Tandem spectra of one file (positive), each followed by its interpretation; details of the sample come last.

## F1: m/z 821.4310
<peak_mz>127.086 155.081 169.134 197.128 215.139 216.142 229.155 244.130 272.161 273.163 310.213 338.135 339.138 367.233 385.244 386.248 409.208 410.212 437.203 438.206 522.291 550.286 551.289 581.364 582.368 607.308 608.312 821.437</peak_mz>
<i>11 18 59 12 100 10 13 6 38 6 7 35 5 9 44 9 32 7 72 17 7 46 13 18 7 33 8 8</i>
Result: C38H61N8O12+; most likely C38H60N8O12 as [M+H]+. No structure assigned. Likely class: Polypeptides. (p = 0.93). Retention time: 338 s.
Ranked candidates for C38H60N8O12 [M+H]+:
- 0.20 CC(C)CC(NC(=O)C(NC(=O)C1CCCN1C(=O)C(CCC(=O)O)NC(=O)C1CCC(=O)N1)C(C)C)C(=O)NCC(=O)N1CCCC1C(=O)NC(C(=O)O)C(C)C (in silico)
- 0.80 not listed
Peak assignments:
- 127.086 C6H11N2O+
- 155.081 C7H11N2O2+
- 169.134 C9H17N2O+
- 197.128 C10H17N2O2+
- 821.437 C38H61N8O12+ precursor

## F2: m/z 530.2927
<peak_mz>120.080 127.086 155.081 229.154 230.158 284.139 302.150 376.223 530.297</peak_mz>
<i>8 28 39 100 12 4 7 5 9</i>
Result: C27H40N5O6+; most likely C27H39N5O6 as [M+H]+. No structure assigned. (p = 0.99). Retention time: 332 s.
Ranked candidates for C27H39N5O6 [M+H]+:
- 0.49 CCC(C)C(NC(=O)C1CCCN1C(=O)C(Cc1ccccc1)NC(=O)C1CCCN1C(=O)CN)C(=O)O
- 0.21 CC(C)CC(NC(=O)C1CCCN1C(=O)C(Cc1ccccc1)NC(=O)C1CCCN1C(=O)CN)C(=O)O
- 0.30 not listed
Peak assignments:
- 127.086 C6H11N2O+
- 155.081 C7H11N2O2+
- 302.150 C16H20N3O3+
- 530.297 C27H40N5O6+ precursor

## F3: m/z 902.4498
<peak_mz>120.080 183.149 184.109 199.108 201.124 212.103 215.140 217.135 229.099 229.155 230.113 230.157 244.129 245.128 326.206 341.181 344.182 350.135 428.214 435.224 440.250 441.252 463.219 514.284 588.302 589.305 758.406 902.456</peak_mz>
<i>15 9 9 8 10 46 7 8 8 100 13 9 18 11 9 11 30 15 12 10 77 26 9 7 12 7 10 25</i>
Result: C42H64N9O13+; most likely C42H63N9O13 as [M+H]+. No structure assigned. (p = 0.96). Retention time: 330 s.
Peak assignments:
- 199.108 C9H15N2O3+
- 212.103 C9H14N3O3+
- 902.456 C42H64N9O13+ precursor

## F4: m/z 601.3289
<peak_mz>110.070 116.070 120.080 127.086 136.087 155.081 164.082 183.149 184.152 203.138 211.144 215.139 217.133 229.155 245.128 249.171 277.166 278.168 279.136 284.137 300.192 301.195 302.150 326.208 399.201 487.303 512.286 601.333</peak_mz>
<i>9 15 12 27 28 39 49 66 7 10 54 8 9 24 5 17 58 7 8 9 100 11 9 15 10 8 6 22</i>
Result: C30H45N6O7+; most likely C30H44N6O7 as [M+H]+. No structure assigned. Likely class: Polypeptides. (p = 0.97). Retention time: 323 s.
Peak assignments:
- 110.070 C5H8N3+
- 116.070 C5H10NO2+
- 127.086 C6H11N2O+
- 136.087 C7H10N3+
- 155.081 C7H11N2O2+
- 164.082 C8H10N3O+
- 203.138 C9H19N2O3+
- 211.144 C11H19N2O2+
- 217.133 C13H17N2O+
- 245.128 C14H17N2O2+
- 284.137 C16H18N3O2+
- 399.201 C21H27N4O4+
- 512.286 C27H38N5O5+ (C3H7NO2 lost)
- 601.333 C30H45N6O7+ precursor

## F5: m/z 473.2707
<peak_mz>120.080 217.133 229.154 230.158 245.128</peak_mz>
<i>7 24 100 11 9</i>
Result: C25H37N4O5+; most likely C25H36N4O5 as [M+H]+. No structure assigned. Likely class: Polypeptides. (p = 1.00). Retention time: 322 s.
Ranked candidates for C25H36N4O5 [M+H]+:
- 0.19 CCC(C)C(NC(=O)C1CCCN1C(=O)C(Cc1ccccc1)NC(=O)C1CCCN1)C(=O)O (in silico)
- 0.03 CC(C)CC(NC(=O)C1CCCN1C(=O)C(Cc1ccccc1)NC(=O)C1CCCN1)C(=O)O (in silico)
- 0.78 not listed
Peak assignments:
- 217.133 C13H17N2O+

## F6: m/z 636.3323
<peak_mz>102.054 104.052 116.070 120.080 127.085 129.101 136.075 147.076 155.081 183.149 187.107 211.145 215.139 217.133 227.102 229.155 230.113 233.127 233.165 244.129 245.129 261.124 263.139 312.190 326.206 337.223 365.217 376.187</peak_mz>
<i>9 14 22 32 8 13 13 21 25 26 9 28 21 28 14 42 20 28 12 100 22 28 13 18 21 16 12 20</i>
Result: C34H46N5O7+; most likely C34H45N5O7 as [M+H]+. No structure assigned. (p = 0.94). Retention time: 330 s.
Peak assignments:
- 102.054 C4H8NO2+
- 116.070 C5H10NO2+
- 127.085 C6H11N2O+
- 136.075 C8H10NO+
- 147.076 C5H11N2O3+
- 155.081 C7H11N2O2+
- 187.107 C8H15N2O3+
- 217.133 C13H17N2O+
- 227.102 C10H15N2O4+
- 230.113 C9H16N3O4+
- 233.127 C13H17N2O2+
- 233.165 C14H21N2O+

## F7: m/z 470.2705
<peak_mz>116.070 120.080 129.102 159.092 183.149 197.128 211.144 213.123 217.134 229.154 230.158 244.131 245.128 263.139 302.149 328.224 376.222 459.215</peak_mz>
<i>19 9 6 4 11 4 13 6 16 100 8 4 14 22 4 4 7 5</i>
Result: Unknown. Retention time: 331 s.

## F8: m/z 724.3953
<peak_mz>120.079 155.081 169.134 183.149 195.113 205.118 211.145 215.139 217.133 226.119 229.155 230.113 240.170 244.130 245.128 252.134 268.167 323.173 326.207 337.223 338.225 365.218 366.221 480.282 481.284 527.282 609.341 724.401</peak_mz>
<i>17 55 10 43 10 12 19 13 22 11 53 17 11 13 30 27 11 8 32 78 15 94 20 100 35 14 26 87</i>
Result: C37H54N7O8+; most likely C37H53N7O8 as [M+H]+. No structure assigned. Likely class: Polypeptides. (p = 0.96). Retention time: 335 s.
Ranked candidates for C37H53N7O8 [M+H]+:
- 0.15 CCC(C)C(NC(=O)C1CCCN1C(=O)CNC(=O)C1CCCN1C(=O)C(Cc1ccccc1)NC(=O)C1CCCN1)C(=O)N1CCCC1C(=O)O (in silico)
- 0.03 CC(C)CC(NC(=O)C1CCCN1C(=O)CNC(=O)C1CCCN1C(=O)C(Cc1ccccc1)NC(=O)C1CCCN1)C(=O)N1CCCC1C(=O)O (in silico)
- 0.82 not listed
Peak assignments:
- 155.081 C7H11N2O2+
- 169.134 C9H17N2O+
- 195.113 C10H15N2O2+
- 217.133 C13H17N2O+
- 268.167 C18H22NO+
- 724.401 C37H54N7O8+ precursor

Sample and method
Organism: Photorhabdus or Xenorhabdus
Instrument: impact
Preparation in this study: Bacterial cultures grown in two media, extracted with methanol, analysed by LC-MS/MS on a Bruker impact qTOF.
Material: bacterial culture extract
Extract: methanol
Method: Bruker impact qTOF LC-MS/MS
Project: PhotoXeno Thai screen
Accession: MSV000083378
